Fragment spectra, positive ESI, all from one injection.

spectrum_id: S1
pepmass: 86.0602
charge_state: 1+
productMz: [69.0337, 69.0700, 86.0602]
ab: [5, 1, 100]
label: ["C4H5O+ (NH3 lost)", null, "C4H8NO+ (precursor)"]
-> Composition C4H8NO+; not identified further. Elutes at 443 s. Energy setting: 30.

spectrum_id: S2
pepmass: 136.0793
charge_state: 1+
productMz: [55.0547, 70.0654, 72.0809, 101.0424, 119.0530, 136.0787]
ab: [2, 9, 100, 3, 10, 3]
label: [null, "C4H8N+ (CH6OS lost)", "C4H10N+ (CH4OS lost)", null, "C5H11OS+ (NH3 lost)", "C5H14NOS+ (precursor)"]
-> Composition C5H14NOS+; not identified further. Elutes at 443 s. Energy setting: 30.

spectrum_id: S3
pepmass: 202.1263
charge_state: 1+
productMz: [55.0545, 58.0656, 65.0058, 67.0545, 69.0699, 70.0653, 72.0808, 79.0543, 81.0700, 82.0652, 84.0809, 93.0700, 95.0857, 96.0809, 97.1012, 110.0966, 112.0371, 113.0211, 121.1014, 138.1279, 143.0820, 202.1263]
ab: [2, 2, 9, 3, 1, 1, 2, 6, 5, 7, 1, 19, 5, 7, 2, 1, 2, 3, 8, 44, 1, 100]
label: [null, null, null, null, null, null, null, "C6H7+ (C4H13NOS lost)", "C6H9+ (C4H11NOS lost)", "C5H8N+ (C5H12OS lost)", null, "C7H9+ (C3H11NOS lost)", "C7H11+ (C3H9NOS lost)", "C6H10N+ (C4H10OS lost)", null, null, null, null, "C9H13+ (CH7NOS lost)", "C9H16N+ (CH4OS lost)", null, "C10H20NOS+ (precursor)"]
-> Level 3: C10H19NOS | [M+H]+ | 9-methanesulfinylnonanenitrile or isomer | CS(=O)CCCCCCCCC#N. Compound class: Sulfoxides. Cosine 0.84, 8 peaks. Elutes at 442 s. Energy setting: 30.

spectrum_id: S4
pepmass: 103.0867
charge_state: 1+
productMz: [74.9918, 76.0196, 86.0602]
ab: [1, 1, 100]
label: [null, null, "C4H8NO+ (NH3 lost)"]
-> Composition C4H11N2O+; not identified further. Elutes at 444 s. Energy setting: 30.
Chance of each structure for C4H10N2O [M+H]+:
  N-(2-Aminoethyl)acetamide, CC(=O)NCCN, p=0.28
  Gabamide, NCCCC(N)=O, p=0.14
  not listed, p=0.58

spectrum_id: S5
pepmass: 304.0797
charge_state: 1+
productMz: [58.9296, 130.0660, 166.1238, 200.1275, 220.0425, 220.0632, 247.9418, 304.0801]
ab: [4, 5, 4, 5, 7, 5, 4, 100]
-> Not annotated. Elutes at 442 s. Energy setting: 30.

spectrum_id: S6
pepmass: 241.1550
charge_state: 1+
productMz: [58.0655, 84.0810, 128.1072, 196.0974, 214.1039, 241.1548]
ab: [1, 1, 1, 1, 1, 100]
label: ["C3H8N+ (C9H13NO3 lost)", "C5H10N+ (C7H11NO3 lost)", "C7H14NO+ (C5H7NO2 lost)", "C10H14NO3+ (C2H7N lost)", null, "C12H21N2O3+ (precursor)"]
-> Composition C12H21N2O3+; not identified further. Elutes at 443 s. Energy setting: 30.

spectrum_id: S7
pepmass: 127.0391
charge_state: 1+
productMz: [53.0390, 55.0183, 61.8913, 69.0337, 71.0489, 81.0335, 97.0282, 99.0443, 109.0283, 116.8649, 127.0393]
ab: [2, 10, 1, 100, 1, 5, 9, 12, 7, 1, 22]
label: [null, "C3H3O+ (C3H4O2 lost)", null, "C4H5O+ (C2H2O2 lost)", null, "C5H5O+ (CH2O2 lost)", "C5H5O2+ (CH2O lost)", "C5H7O2+ (CO lost)", "C6H5O2+ (H2O lost)", null, "C6H7O3+ (precursor)"]
-> Composition C6H7O3+; not identified further. May be an in-source fragment. Elutes at 441 s. Energy setting: 30.

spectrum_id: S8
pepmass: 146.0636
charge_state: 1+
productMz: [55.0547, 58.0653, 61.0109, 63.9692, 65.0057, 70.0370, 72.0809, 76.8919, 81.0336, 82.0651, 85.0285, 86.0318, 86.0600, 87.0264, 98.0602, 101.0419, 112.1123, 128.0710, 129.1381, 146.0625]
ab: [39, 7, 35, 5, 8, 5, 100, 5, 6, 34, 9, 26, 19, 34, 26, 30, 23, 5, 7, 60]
label: ["C4H7+ (C2H5NOS lost)", "C3H8N+ (C3H4OS lost)", "C2H5S+ (C4H7NO lost)", null, "CH5OS+ (C5H7N lost)", null, "C4H10N+ (C2H2OS lost)", null, "C5H5O+ (CH7NS lost)", "C5H8N+ (CH4OS lost)", null, null, "C4H8NO+ (C2H4S lost)", "C4H7S+ (C2H5NO lost)", "C5H8NO+ (CH4S lost)", "C5H9S+ (CH3NO lost)", null, null, null, "C6H12NOS+ (precursor)"]
-> Composition C6H12NOS+; not identified further. Class: Sulfoxides. Elutes at 444 s. Energy setting: 30.

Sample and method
Sample origin: Arabidopsis thaliana
MS platform: Thermo Q Exactive HF hybrid Orbitrap
Material: plant tissue
Method: HILIC amide, positive mode
Title: Arabidopsis Nit1 knockout metabolomics
